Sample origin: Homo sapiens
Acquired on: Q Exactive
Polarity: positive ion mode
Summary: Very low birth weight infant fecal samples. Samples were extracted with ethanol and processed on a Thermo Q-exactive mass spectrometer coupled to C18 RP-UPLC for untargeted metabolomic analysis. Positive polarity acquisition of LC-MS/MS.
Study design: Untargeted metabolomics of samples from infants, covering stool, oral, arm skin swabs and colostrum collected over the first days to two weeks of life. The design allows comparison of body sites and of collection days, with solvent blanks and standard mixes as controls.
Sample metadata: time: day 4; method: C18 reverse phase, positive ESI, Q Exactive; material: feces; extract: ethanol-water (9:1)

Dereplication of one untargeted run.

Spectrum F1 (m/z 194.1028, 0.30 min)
73.0288 (17, C3H5O2+), 86.0603 (17, C4H8NO+), 89.0599 (22, C4H9O2+), 96.0446 (69, C5H6NO+ loss of C2H10O4), 98.0602 (29, C5H8NO+ loss of C2H8O4), 114.0552 (67, C5H8NO2+ loss of C2H8O3), 116.0708 (14, C5H10NO2+ loss of C2H6O3), 126.0552 (91, C6H8NO2+ loss of CH8O3), 128.0708 (55, C6H10NO2+ loss of CH6O3), 139.0425 (15), 144.0658 (100, C6H10NO3+ loss of CH6O2), 158.0815 (55, C7H12NO3+ loss of 2 H2O), 162.0764 (20, C6H12NO4+ loss of CH4O), 176.0921 (38, C7H14NO4+ loss of H2O)
Interpretation: Ion C7H16NO5+, likely [M+H]+ of C7H15NO5; structure open.
Possible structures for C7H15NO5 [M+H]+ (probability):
0.24 3-amino-6-(hydroxymethyl)-4-methoxyoxane-2,5-diol, COC1C(N)C(O)OC(CO)C1O
0.19 2-amino-3,5,6-trihydroxy-4-methoxyhexanal, COC(C(O)CO)C(O)C(N)C=O
0.06 3-amino-6-(hydroxymethyl)-5-methoxyoxane-2,4-diol, COC1C(CO)OC(O)C(N)C1O
0.03 5-amino-2-(hydroxymethyl)-6-methoxyoxane-3,4-diol, COC1OC(CO)C(O)C(O)C1N
0.48 something else

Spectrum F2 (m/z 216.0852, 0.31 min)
70.0656 (11, C4H8N+), 112.0759 (15, C6H10NO+), 116.0709 (5, C5H10NO2+), 154.0478 (36, C5H9NNaO3+ loss of C2H6O2), 156.0407 (9), 157.0262 (6), 158.0816 (6, C7H12NO3+ loss of H3NaO2), 167.0816 (5), 184.0584 (100, C6H11NNaO4+ loss of CH4O), 185.0423 (9, C6H10NaO5+ loss of CH5N), 185.0617 (8), 185.0923 (7), 198.0761 (7), 216.0849 (24, C7H15NNaO5+ precursor)
Interpretation: Ion C7H15NNaO5+, likely [M+Na]+ of C7H15NO5; structure open. This ion alone may not settle the call.

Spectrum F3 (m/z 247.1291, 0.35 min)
70.0656 (94, C4H8N+), 85.0287 (6, C4H5O2+), 98.9844 (7), 112.0759 (100, C6H10NO+), 113.0792 (7), 114.0552 (31, C5H8NO2+), 115.0503 (12, C4H7N2O2+), 118.0864 (28, C5H12NO2+), 130.0976 (12), 149.0125 (7), 215.0531 (5), 229.1190 (6, C10H17N2O4+ loss of H2O), 230.1021 (5, C10H16NO5+ loss of NH3), 247.1291 (19, C10H19N2O5+ precursor)
Interpretation: The ion is C10H19N2O5+.

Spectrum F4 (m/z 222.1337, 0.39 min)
72.0811 (22, C4H10N+), 73.0288 (13, C3H5O2+), 116.1071 (19, C6H14NO+), 126.0915 (15, C7H12NO+ loss of C2H8O4), 128.1071 (39, C7H14NO+ loss of C2H6O4), 140.1071 (16, C8H14NO+ loss of CH6O4), 144.1021 (100, C7H14NO2+ loss of C2H6O3), 146.1178 (16, C7H16NO2+ loss of C2H4O3), 149.0124 (32), 158.1178 (71, C8H16NO2+ loss of CH2O2 + H2O), 174.1127 (53, C8H16NO3+ loss of CH4O2), 186.1127 (14, C9H16NO3+ loss of 2 H2O), 190.1075 (60, C8H16NO4+ loss of CH4O), 204.1233 (50, C9H18NO4+ loss of H2O)
Interpretation: Ion C9H20NO5+, likely [M+H]+ of C9H19NO5; structure open.
Possible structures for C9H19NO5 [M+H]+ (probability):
0.07 CC(C)C(NC(CO)(CO)CO)C(=O)O
0.05 6-(hydroxymethyl)-1-propylpiperidine-2,3,4,5-tetrol, CCCN1C(O)C(O)C(O)C(O)C1CO
0.04 CCCC(NC(CO)(CO)CO)C(=O)O
0.84 something else

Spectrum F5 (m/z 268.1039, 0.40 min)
136.0620 (100, C5H6N5+ protonated adenine), 137.0461 (12, C5H5N4O+), 137.0663 (5), 149.0124 (6), 177.0073 (12), 268.1039 (7, C10H14N5O4+ precursor)
Interpretation: Adenosine, Nc1ncnc2c1ncn2C1OC(CO)C(O)C1O; C10H13N5O4, [M+H]+. No standard was run.
Possible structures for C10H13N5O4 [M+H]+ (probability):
0.91 Adenosine, Nc1ncnc2c1ncn2C1OC(CO)C(O)C1O
0.09 something else

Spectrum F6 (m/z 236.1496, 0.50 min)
74.0605 (8, C3H8NO+), 86.0967 (20, C5H12N+), 98.0603 (14, C5H8NO+), 130.1228 (15, C7H16NO+), 132.0657 (7, C5H10NO3+), 140.1072 (23, C8H14NO+ loss of C2H8O4), 142.1229 (21, C8H16NO+ loss of C2H6O4), 154.1229 (12, C9H16NO+ loss of CH6O4), 158.1179 (100, C8H16NO2+ loss of C2H6O3), 159.1214 (10), 172.1335 (21, C9H18NO2+ loss of CH2O2 + H2O), 188.1283 (25, C9H18NO3+ loss of CH4O2), 204.1234 (57, C9H18NO4+ loss of CH4O), 218.1392 (37, C10H20NO4+ loss of H2O)
Interpretation: Ion C10H22NO5+, likely [M+H]+ of C10H21NO5; structure open.
Possible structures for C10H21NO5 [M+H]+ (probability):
0.15 CC(C)CC(NCC(O)C(O)CO)C(=O)O
0.04 CCC(C)C(NCC(O)C(O)CO)C(=O)O
0.04 2-(butylamino)-3,4,5,6-tetrahydroxyhexanal, CCCCNC(C=O)C(O)C(O)C(O)CO
0.77 something else

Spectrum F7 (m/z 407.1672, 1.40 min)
57.0702 (4, C4H9+), 89.0600 (100, C4H9O2+), 113.1134 (7), 124.9999 (98, C2H6O4P+), 126.0038 (5), 133.0861 (57, C6H13O3+), 169.0268 (39, C4H10O5P+), 336.9369 (6), 407.1684 (39, C14H32O11P+ precursor)
Interpretation: Ion C14H32O11P+, likely [M+H]+ of C14H31O11P; structure open. Likely class: Organic phosphoric acids and derivatives.
Possible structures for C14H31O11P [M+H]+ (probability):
0.20 O=P(O)(O)OCCOCCOCCOCCOCCOCCOCCO (in silico)
0.80 something else

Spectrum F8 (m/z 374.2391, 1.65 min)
57.0340 (7, C3H5O+), 72.0812 (6), 87.0442 (10, C4H7O2+), 89.0599 (100, C4H9O2+), 101.0599 (14, C5H9O2+), 133.0861 (74, C6H13O3+), 134.0892 (5), 145.0861 (8, C7H13O3+), 163.0966 (5, C7H15O4+), 177.1123 (15, C8H17O4+), 195.1229 (8, C8H19O5+), 233.0112 (6), 357.2124 (41, C15H33O9+ loss of NH3), 358.2162 (8)
Interpretation: Ion C15H36NO9+, likely [M+NH4]+ of C15H32O9; structure open.
Possible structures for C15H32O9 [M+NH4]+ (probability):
0.32 1,3-bis[2-[2-(2-hydroxyethoxy)ethoxy]ethoxy]propan-2-ol, OCCOCCOCCOCC(O)COCCOCCOCCO
0.07 OCCOCCOCC(COCCOCCO)OCCOCCO
0.04 OCCOCCOCCOCCOCCOCCOCC(O)CO
0.57 something else

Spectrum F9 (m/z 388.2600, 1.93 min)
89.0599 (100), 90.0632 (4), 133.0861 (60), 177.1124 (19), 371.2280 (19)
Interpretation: No confident match or formula.

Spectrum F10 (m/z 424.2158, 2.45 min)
95.0857 (21, C7H11+), 105.0337 (20, C7H5O+), 105.0701 (23, C8H9+), 107.0857 (24, C8H11+), 131.0856 (25, C10H11+), 149.0599 (26, C9H9O2+), 159.1172 (24, C12H15+), 239.1797 (48, C18H23+), 249.1638 (28, C19H21+), 267.1744 (65, C19H23O+), 285.1847 (100, C19H25O2+), 303.1953 (38, C19H27O3+), 407.1886 (50, C22H31O5S+ loss of NH3), 424.2119 (24, C22H34NO5S+ precursor)
Interpretation: Ion formula probably C22H34NO5S+.

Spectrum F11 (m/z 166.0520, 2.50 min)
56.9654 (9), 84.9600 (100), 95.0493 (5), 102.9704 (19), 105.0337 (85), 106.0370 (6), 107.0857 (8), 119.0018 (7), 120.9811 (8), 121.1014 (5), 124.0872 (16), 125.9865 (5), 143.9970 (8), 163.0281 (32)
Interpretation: Unknown.

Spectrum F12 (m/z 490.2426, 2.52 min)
84.0446 (6, C4H6NO+), 87.0442 (4, C4H7O2+), 89.0599 (23, C4H9O2+), 98.0603 (5, C5H8NO+), 126.0551 (29, C6H8NO2+), 133.0860 (13, C6H13O3+), 138.0551 (100, C7H8NO2+), 139.0586 (7), 144.0658 (21, C6H10NO3+), 168.0657 (30, C8H10NO3+), 186.0763 (27, C8H12NO4+), 204.0870 (36, C8H14NO5+), 251.1430 (6, C18H19O+)
Interpretation: The ion is C26H36NO8+.

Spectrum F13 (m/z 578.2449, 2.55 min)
89.0599 (9, C4H9O2+), 126.0221 (100, C2H8NO3S+), 133.1012 (7, C10H13+), 145.1015 (6, C11H13+), 159.1172 (14, C12H15+), 199.1482 (6, C15H19+), 208.0640 (13, C7H14NO4S+), 209.1328 (10, C16H17+), 213.1643 (6, C16H21+), 227.1441 (7, C16H19O+), 319.2418 (9, C24H31+), 337.2527 (24, C24H33O+), 462.2674 (12), 480.2773 (6, C26H42NO5S+ loss of H2O4S)
Interpretation: The ion is C26H44NO9S2+. Likely class: Steroids and steroid derivatives.

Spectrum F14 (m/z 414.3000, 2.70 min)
76.0397 (100, C2H6NO2+), 81.0701 (53, C6H9+), 93.0702 (39, C7H9+), 95.0857 (44, C7H11+), 107.0857 (54, C8H11+), 109.1014 (38, C8H13+), 121.1011 (38, C9H13+), 133.1013 (38, C10H13+), 135.1171 (39, C10H15+), 147.1169 (42, C11H15+), 209.1173 (51, C12H17O3+), 321.2581 (50, C24H33+ loss of C2H7NO3), 339.2692 (54, C24H35O+ loss of C2H5NO2), 414.3006 (83, C26H40NO3+ precursor)
Interpretation: [M+H-2H2O]+ of C26H43NO5: Glycoursodeoxycholic acid, CC(CCC(=O)NCC(=O)O)C1CCC2C3C(O)CC4CC(O)CCC4(C)C3CCC12C, or an isomer much like it. Likely class: Steroids and steroid derivatives.
Possible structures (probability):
0.48 Glycoursodeoxycholic acid, CC(CCC(=O)NCC(=O)O)C1CCC2C3C(O)CC4CC(O)CCC4(C)C3CCC12C as [M+H-2H2O]+
0.10 Glycohyodeoxycholic acid, CC(CCC(=O)NCC(=O)O)C1CCC2C3CC(O)C4CC(O)CCC4(C)C3CCC12C as [M+H-2H2O]+
0.10 CC(CCC(=O)NCC(=O)O)C1CCC2C3CC=C4CC(O)CCC4(C)C3CCC12C as [M+H-H2O]+
0.32 something else

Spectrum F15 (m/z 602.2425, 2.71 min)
89.0599 (9, C4H9O2+), 133.0862 (5, C6H13O3+), 148.0042 (100, C2H7NNaO3S+), 151.1118 (5, C10H15O+), 486.2653 (35), 487.2681 (12), 504.2750 (13, C26H43NNaO5S+ loss of H2O4S), 505.2743 (5)
Interpretation: [M+Na]+ of C26H45NO9S2: taurodeoxycholic acid 3-sulfate, CC(CCC(=O)NCCS(=O)(=O)O)C1CCC2C3CCC4CC(OS(=O)(=O)O)CCC4(C)C3CC(O)C12C, or an isomer much like it.
Possible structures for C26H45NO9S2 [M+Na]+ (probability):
0.33 taurodeoxycholic acid 3-sulfate, CC(CCC(=O)NCCS(=O)(=O)O)C1CCC2C3CCC4CC(OS(=O)(=O)O)CCC4(C)C3CC(O)C12C
0.08 Taurochenodeoxycholic acid 3-sulfate, CC(CCC(=O)NCCS(=O)(=O)O)C1CCC2C3C(O)CC4CC(OS(=O)(=O)O)CCC4(C)C3CCC12C
0.05 Taurochenodeoxycholic acid 7-sulfate, CC(CCC(=O)NCCS(=O)(=O)O)C1CCC2C3C(OS(=O)(=O)O)CC4CC(O)CCC4(C)C3CCC12C
0.54 something else

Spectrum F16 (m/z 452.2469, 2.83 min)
85.0650 (11, C5H9O+), 122.0272 (60, C3H8NO2S+), 155.0856 (9, C12H11+), 157.1013 (10, C12H13+), 159.1171 (18, C12H15+), 251.1796 (26, C19H23+), 277.1949 (21, C21H25+), 295.2054 (100, C21H27O+), 296.2087 (27), 327.1777 (15, C21H27OS+), 416.2261 (10, C24H34NO3S+ loss of 2 H2O), 434.2362 (14, C24H36NO4S+ loss of H2O), 435.2209 (12, C24H35O5S+ loss of NH3), 452.2463 (25, C24H38NO5S+ precursor)
Interpretation: Ion C24H38NO5S+, likely [M+H]+ of C24H37NO5S; structure open. Likely class: Steroids and steroid derivatives.

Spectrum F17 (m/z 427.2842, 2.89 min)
59.0497 (100, C3H7O+), 81.0702 (38, C6H9+), 95.0857 (23, C7H11+), 107.0857 (32, C8H11+), 127.0756 (21, C7H11O2+), 133.1014 (23, C10H13+), 145.1013 (42, C11H13+), 147.1171 (31, C11H15+), 159.1170 (49, C12H15+), 199.1484 (29, C15H19+), 209.1175 (23, C12H17O3+), 255.2108 (62, C19H27+), 409.2739 (25, C27H37O3+ loss of H2O), 427.2831 (22, C27H39O4+ precursor)
Interpretation: The ion is C27H39O4+. Likely class: Steroids and steroid derivatives.

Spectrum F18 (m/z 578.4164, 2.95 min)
84.0810 (100, C5H10N+), 126.0221 (50), 130.0864 (52, C6H12NO2+), 133.1012 (11, C10H13+), 141.1023 (69, C7H13N2O+), 147.1129 (74, C6H15N2O2+), 161.1325 (10, C12H17+), 201.1640 (11, C15H21+), 204.1346 (55, C8H18N3O3+), 339.2704 (13, C24H35O+), 464.2832 (36), 560.4069 (24, C32H54N3O5+ loss of H2O), 561.4108 (11), 578.4196 (32, C32H56N3O6+ precursor)
Interpretation: Ion C32H56N3O6+, likely [M+H]+ of C32H55N3O6; structure open.
Possible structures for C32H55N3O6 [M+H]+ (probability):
0.06 CC(CCC(=O)NCC(=O)O)C1CCC2C3C(O)CC4CC(NC(CCCCN)C(=O)O)CCC4(C)C3CCC12C
0.05 CC(CCC(=O)NCC(=O)NC(CCCCN)C(=O)O)C1CCC2C3CCC4CC(O)CCC4(C)C3CC(O)C12C
0.89 something else

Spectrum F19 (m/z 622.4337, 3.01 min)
84.0446 (21, C4H6NO+), 126.0551 (86, C6H8NO2+), 127.0585 (4), 138.0551 (28, C7H8NO2+), 144.0658 (5, C6H10NO3+), 168.0658 (12, C8H10NO3+), 186.0763 (12, C8H12NO4+), 204.0870 (100, C8H14NO5+), 205.0903 (8)
Interpretation: The ion is C35H60NO8+.

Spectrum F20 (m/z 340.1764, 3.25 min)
85.0650 (7, C5H9O+), 99.0442 (10, C5H7O2+), 105.0337 (19, C7H5O+), 113.0598 (6, C6H9O2+), 149.0600 (100, C9H9O2+), 150.0634 (5), 157.0862 (16, C8H13O3+)
Interpretation: Ion C17H26NO6+, likely [M+NH4]+ of C17H22O6; structure open.
Possible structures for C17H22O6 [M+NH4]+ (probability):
0.16 CC(=O)CCCC(=O)OCCOCCOC(=O)c1ccccc1 (in silico)
0.84 something else

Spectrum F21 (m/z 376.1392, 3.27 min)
81.0702 (5, C6H9+), 95.0856 (6, C7H11+), 105.0337 (14, C7H5O+), 107.0857 (4, C8H11+), 109.1013 (4, C8H13+), 125.0963 (6, C8H13O+), 141.0910 (9, C8H13O2+), 149.0239 (4, C8H5O3+), 149.0600 (100, C9H9O2+), 150.0633 (9), 193.0497 (9, C10H9O4+), 193.0862 (8, C11H13O3+), 277.2159 (6), 295.2268 (4)
Interpretation: Ion C19H22NO7+, likely [M+NH4]+ of C19H18O7; structure open. Likely class: Benzene and substituted derivatives.

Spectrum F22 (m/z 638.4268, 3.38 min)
84.0447 (23, C4H6NO+), 126.0552 (93, C6H8NO2+), 127.0587 (5), 138.0551 (29, C7H8NO2+), 144.0658 (6, C6H10NO3+), 168.0658 (12, C8H10NO3+), 186.0763 (12, C8H12NO4+), 204.0870 (100, C8H14NO5+), 205.0904 (10)
Interpretation: The ion is C35H60NO9+.

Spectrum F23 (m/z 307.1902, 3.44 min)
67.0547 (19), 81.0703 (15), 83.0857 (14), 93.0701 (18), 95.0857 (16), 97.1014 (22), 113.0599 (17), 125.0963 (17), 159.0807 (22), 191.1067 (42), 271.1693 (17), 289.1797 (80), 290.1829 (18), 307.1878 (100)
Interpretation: Not annotated.

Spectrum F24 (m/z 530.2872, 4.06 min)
57.0341 (38, C3H5O+), 67.0547 (15, C5H7+), 79.0546 (13, C6H7+), 81.0702 (14, C6H9+), 91.0544 (18, C7H7+), 93.0701 (14, C7H9+), 95.0857 (17, C7H11+), 103.0391 (100, C4H7O3+), 105.0700 (14, C8H9+), 119.0857 (20, C9H11+), 133.1013 (13, C10H13+), 157.0499 (19, C7H9O4+), 203.1798 (13, C15H23+), 389.2690 (36, C24H37O4+)
Interpretation: The ion is C26H45NO8P+.

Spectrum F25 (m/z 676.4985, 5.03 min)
57.0705 (32, C4H9+), 71.0859 (33, C5H11+), 85.1015 (18, C6H13+), 87.0442 (18, C4H7O2+), 89.0599 (100), 95.0856 (9, C7H11+), 121.0650 (17, C8H9O+), 133.0862 (66), 165.0909 (10, C10H13O2+), 177.1128 (15), 184.0738 (27, C9H12O4+•), 282.2792 (30, C18H36NO+), 289.2533 (8, C20H33O+), 333.2781 (17, C22H37O2+)
Interpretation: The ion is C36H70NO10+.

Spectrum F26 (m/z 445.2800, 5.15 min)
57.0704 (25, C4H9+), 69.0704 (14, C5H9+), 81.0701 (15, C6H9+), 83.0857 (15, C6H11+), 89.0599 (12, C4H9O2+), 95.0858 (16, C7H11+), 109.1014 (13, C8H13+), 113.0233 (12, C5H5O3+), 139.0028 (60), 157.0134 (77, C6H5O5+), 175.0242 (20, C6H7O6+), 185.0083 (43, C7H5O6+), 203.0188 (100, C7H7O7+), 213.0756 (13, C10H13O5+)
Interpretation: Ion C23H41O8+, likely [M+H]+ of C23H40O8; structure open. Likely class: Carboxylic acids and derivatives.
Possible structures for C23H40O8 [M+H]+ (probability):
0.13 tetrabutyl propane-1,2,2,3-tetracarboxylate, CCCCOC(=O)CC(CC(=O)OCCCC)(C(=O)OCCCC)C(=O)OCCCC
0.12 tetrabutyl propane-1,1,2,3-tetracarboxylate, CCCCOC(=O)CC(C(=O)OCCCC)C(C(=O)OCCCC)C(=O)OCCCC
0.75 something else

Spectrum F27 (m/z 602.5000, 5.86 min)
60.0449 (100, C2H6NO+), 71.0861 (21, C5H11+), 81.0702 (31, C6H9+), 111.0810 (31, C7H11O+), 136.0760 (22, C8H10NO+), 137.0600 (33, C8H9O2+), 142.0866 (25, C7H12NO2+), 154.0865 (94, C8H12NO2+), 172.0972 (49, C8H14NO3+), 190.1080 (26, C8H16NO4+), 397.3873 (29), 540.4616 (35, C32H62NO5+ loss of C2H6O2), 584.4885 (74, C34H66NO6+ loss of H2O), 585.4923 (28)
Interpretation: Ion formula probably C34H68NO7+.

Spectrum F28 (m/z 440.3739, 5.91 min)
57.0705 (29, C4H9+), 71.0860 (26, C5H11+), 79.0546 (16, C6H7+), 81.0701 (24, C6H9+), 85.1016 (15, C6H13+), 87.0444 (47, C4H7O2+), 93.0702 (52, C7H9+), 95.0857 (35, C7H11+), 97.0650 (33, C6H9O+), 97.1013 (21, C7H13+), 109.0653 (16, C7H9O+), 109.1016 (29, C8H13+), 121.0650 (69, C8H9O+), 139.0756 (100, C8H11O2+)
Interpretation: Precursor ion composition C26H50NO4+; no structure assigned.

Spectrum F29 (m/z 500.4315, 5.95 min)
83.0494 (4, C5H7O+), 93.0701 (6, C7H9+), 95.0494 (100, C6H7O+), 96.0525 (5), 111.0807 (52, C7H11O+), 113.0600 (11, C6H9O2+), 135.0806 (5, C9H11O+), 153.0914 (44, C9H13O2+)
Interpretation: The ion is best explained as C29H58NO5+.

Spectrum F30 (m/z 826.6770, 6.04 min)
59.0497 (13, C3H7O+), 67.0546 (5, C5H7+), 81.0700 (13, C6H9+), 83.0859 (8, C6H11+), 95.0856 (9, C7H11+), 109.1013 (5, C8H13+), 250.2536 (10, C17H32N+), 252.2678 (19, C17H34N+), 262.2531 (77, C18H32N+), 263.2567 (11), 264.2689 (100, C18H34N+), 265.2719 (15), 282.2796 (11, C18H36NO+), 628.6046 (13, C42H78NO2+)
Interpretation: Ion C48H92NO9+, likely [M+H]+ of C48H91NO9; structure open. Likely class: Sphingolipids.

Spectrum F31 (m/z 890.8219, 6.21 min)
59.0498 (30, C3H7O+), 69.0703 (34, C5H9+), 81.0703 (27, C6H9+), 83.0858 (38, C6H11+), 95.0857 (29, C7H11+), 97.1015 (36, C7H13+), 109.1015 (23, C8H13+), 111.1172 (21, C8H15+), 123.1172 (18, C9H15+), 163.1484 (21, C12H19+), 247.2425 (45, C18H31+), 263.2366 (31, C18H31O+), 265.2526 (59, C18H33O+), 311.2948 (100, C20H39O2+)
Interpretation: Ion formula probably C56H108NO6+.

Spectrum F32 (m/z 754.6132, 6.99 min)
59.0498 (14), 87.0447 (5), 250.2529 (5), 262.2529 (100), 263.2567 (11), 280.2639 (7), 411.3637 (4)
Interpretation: Not annotated.

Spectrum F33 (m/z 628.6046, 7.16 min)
57.0341 (13, C3H5O+), 59.0497 (35, C3H7O+), 81.0312 (7), 81.0703 (6, C6H9+), 82.0655 (8, C5H8N+), 117.0913 (9, C6H13O2+), 250.2533 (10, C17H32N+), 252.2689 (5, C17H34N+), 262.2530 (100, C18H32N+), 263.2569 (16), 264.2687 (68, C18H34N+), 265.2719 (8), 280.2633 (10, C18H34NO+), 282.2792 (7, C18H36NO+)
Interpretation: Level 3: Cer 42:3;O2 | C42H79NO3 | [M+H-H2O]+.
